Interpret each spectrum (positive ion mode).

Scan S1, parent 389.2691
81.0701 23 C6H9+
95.0857 45 C7H11+
121.1016 20 C9H13+
145.1017 22 C11H13+
157.1014 21 C12H13+
159.1170 24 C12H15+
211.1487 43 C16H19+ (loss of C8H18O4)
270.1981 21 C19H26O+•
335.2375 40 C24H31O+ (loss of 3 H2O)
353.2479 100 C24H33O2+ (loss of 2 H2O)
354.2513 33
355.2642 21
371.2585 73 C24H35O3+ (loss of H2O)
372.2620 20
-> Composition C24H37O4+; not identified further. Likely class: Steroids and steroid derivatives. Retention 207 s.

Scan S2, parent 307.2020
83.0858 5 C6H11+
122.0968 36 C8H12N+ (loss of C9H15NO3)
126.0918 8 C7H12NO+ (loss of C10H15NO2)
164.1074 11 C10H14NO+ (loss of C7H13NO2)
182.1183 100 C10H16NO2+ (loss of C7H11NO)
183.1216 11
247.1809 19 C15H23N2O+ (loss of C2H4O2)
307.2021 8 C17H27N2O3+ (precursor)
-> Tentative composition C17H27N2O3+. Retention 208 s.

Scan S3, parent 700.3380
124.0761 17 C7H10NO+
134.0969 11 C9H12N+
162.0915 8 C10H12NO+
180.1023 100 C10H14NO2+
181.1057 9
205.1340 8 C12H17N2O+
243.1494 41 C15H19N2O+
273.0906 9 C11H17N2O4S+
285.0906 12 C12H17N2O4S+
285.1600 40
287.1063 51 C12H19N2O4S+
303.1706 33 C17H23N2O3+
410.1749 57 C19H28N3O5S+
411.1780 13
-> Likely formula C35H49N5O8S ([M+H]+, ion C35H50N5O8S+). Retention 209 s.
Ranked candidates for C35H49N5O8S [M+H]+: CCC1=C(C)C(Cc2[nH]c(Cc3[nH]c(CC4NC(=O)C(C)=C4CC)c(C)c3CCC(=O)O)c(CCC(=O)NCCS(=O)(=O)O)c2C)NC1=O (in silico): 0.06; CCC1=C(C)C(Cc2[nH]c(Cc3[nH]c(CC4NC(=O)C(C)=C4CC)c(C)c3CCC(=O)NCCS(=O)(=O)O)c(CCC(=O)O)c2C)NC1=O (in silico): 0.05; something else: 0.89

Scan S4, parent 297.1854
111.0444 9 C6H7O2+ (loss of C14H18)
113.0601 6 C6H9O2+ (loss of C14H16)
143.0860 6 C11H11+ (loss of C9H14O2)
147.1173 8 C11H15+ (loss of C9H10O2)
167.0859 8 C13H11+ (loss of C7H14O2)
173.1330 15 C13H17+ (loss of C7H8O2)
181.1016 8 C14H13+ (loss of C6H12O2)
197.1334 6 C15H17+ (loss of C5H8O2)
209.1331 100 C16H17+ (loss of C4H8O2)
210.1364 18
237.1278 9 C17H17O+ (loss of C3H8O)
251.1798 74 C19H23+ (loss of CH2O2)
252.1831 17
297.1852 56 C20H25O2+ (precursor)
-> Composition C20H25O2+; not identified further. Retention 210 s.

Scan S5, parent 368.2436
95.0857 28 C7H11+
107.0858 26 C8H11+
109.1016 27 C8H13+
145.1017 29 C11H13+
239.1797 69 C18H23+ (loss of C2H11NO5)
251.1798 36 C19H23+ (loss of CH11NO5)
269.1906 100 C19H25O+ (loss of CH9NO4)
285.1854 33 C19H25O2+ (loss of CH9NO3)
287.2010 70 C19H27O2+ (loss of CH7NO3)
297.1851 29 C20H25O2+ (loss of H9NO3)
297.2214 31
315.1962 37 C20H27O3+ (loss of 2 H2O + NH3)
315.2321 24
317.2115 29
-> Likely formula C20H30O5 ([M+NH4]+, ion C20H34NO5+). Retention 210 s.

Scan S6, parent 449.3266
81.0702 56 C6H9+
95.0857 55 C7H11+
107.0859 49 C8H11+
109.1015 52 C8H13+
121.1016 48 C9H13+
147.1174 56 C11H15+
159.1171 79 C12H15+
161.1327 64 C12H17+
199.1491 48 C15H19+
271.2062 59 C19H27O+ (loss of C8H18O4)
319.2426 47 C24H31+ (loss of C3H14O5)
337.2531 100 C24H33O+ (loss of C3H12O4)
354.2795 99
372.2901 68
-> Composition C27H45O5+; not identified further. Likely class: Steroids and steroid derivatives. Retention 211 s.

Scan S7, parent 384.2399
81.0701 43 C6H9+
95.0857 56 C7H11+
107.0859 67 C8H11+
121.0653 45 C8H9O+
126.0224 46
149.0964 47 C10H13O+
165.0914 53 C10H13O2+
167.1070 59 C10H15O2+
273.1851 47 C18H25O2+ (loss of C2H9NO4)
285.1853 88 C19H25O2+ (loss of CH9NO4)
303.1958 100 C19H27O3+ (loss of CH7NO3)
313.2164 44
331.1905 61 C20H27O4+ (loss of 2 H2O + NH3)
349.2008 43 C20H29O5+ (loss of H2O + NH3)
-> Likely formula C20H30O6 ([M+NH4]+, ion C20H34NO6+). Retention 212 s.

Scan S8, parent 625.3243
70.0655 19 C4H8N+
124.0762 16 C7H10NO+
126.0918 16 C7H12NO+
148.0762 32 C9H10NO+
164.0708 13 C9H10NO2+
166.0866 44 C9H12NO2+
168.1024 13 C9H14NO2+
180.1024 100 C10H14NO2+
291.1707 44 C16H23N2O3+
301.1553 14 C17H21N2O3+
303.1708 31 C17H23N2O3+
359.1606 14 C19H23N2O5+
377.1712 58 C19H25N2O6+
500.2401 30 C26H34N3O7+ (loss of C7H11NO)
-> Likely formula C33H44N4O8 ([M+H]+, ion C33H45N4O8+). Likely class: Tetrapyrroles and derivatives. Retention 213 s.

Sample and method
Source: Mus musculus
Instrument: Q-Exactive
Preparation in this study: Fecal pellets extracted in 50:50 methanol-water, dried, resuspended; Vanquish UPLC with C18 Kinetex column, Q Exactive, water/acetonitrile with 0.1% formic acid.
Material: feces
Project: assorted dataset
